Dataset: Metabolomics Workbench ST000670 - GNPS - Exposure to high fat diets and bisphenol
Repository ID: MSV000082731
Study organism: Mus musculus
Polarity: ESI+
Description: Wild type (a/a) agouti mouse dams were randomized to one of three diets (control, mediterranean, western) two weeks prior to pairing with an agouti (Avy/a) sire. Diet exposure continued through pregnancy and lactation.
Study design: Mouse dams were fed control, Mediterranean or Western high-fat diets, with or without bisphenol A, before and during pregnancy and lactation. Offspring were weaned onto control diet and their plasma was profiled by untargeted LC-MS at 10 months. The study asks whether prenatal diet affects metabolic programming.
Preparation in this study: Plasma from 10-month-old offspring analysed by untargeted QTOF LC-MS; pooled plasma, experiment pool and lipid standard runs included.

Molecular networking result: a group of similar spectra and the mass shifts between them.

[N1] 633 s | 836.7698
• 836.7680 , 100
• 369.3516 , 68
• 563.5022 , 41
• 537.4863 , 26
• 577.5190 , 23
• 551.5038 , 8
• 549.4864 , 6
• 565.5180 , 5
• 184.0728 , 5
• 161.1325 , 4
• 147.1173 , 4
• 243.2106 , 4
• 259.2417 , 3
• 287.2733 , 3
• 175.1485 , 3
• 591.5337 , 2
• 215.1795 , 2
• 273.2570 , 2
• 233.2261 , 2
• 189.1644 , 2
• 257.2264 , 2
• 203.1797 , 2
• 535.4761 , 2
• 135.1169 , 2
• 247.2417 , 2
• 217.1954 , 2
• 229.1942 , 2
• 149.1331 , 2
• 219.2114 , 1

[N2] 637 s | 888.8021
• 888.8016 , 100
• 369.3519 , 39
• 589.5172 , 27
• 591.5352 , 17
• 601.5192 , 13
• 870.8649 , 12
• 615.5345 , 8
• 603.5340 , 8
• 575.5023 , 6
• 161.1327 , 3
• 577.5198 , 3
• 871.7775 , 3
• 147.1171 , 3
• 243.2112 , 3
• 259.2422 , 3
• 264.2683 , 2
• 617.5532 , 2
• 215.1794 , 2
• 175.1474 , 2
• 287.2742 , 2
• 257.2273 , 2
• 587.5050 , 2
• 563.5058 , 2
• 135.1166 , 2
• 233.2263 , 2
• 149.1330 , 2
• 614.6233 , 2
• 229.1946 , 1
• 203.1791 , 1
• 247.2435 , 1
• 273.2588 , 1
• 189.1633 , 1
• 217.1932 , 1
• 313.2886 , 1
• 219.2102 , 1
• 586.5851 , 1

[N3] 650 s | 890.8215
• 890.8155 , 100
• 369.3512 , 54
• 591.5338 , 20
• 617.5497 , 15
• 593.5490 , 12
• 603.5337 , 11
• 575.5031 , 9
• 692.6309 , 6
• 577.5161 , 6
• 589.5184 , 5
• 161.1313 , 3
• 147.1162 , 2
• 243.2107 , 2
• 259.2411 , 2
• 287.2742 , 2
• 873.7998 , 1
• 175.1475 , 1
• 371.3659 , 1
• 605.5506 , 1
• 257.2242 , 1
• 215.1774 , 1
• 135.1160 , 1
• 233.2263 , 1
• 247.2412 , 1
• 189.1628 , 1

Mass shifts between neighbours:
N3 - N2: 2.0194 (+H2)
N3 - N1: 54.0516 (+C4H6)

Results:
N3: Lipid: TG 53:2 (C56H104O6, [M+NH4]+).
N2: triacylglycerol; TG 53:3; C56H102O6; [M+NH4]+.
N1: Lipid: TG 49:1 (C52H98O6, [M+NH4]+).
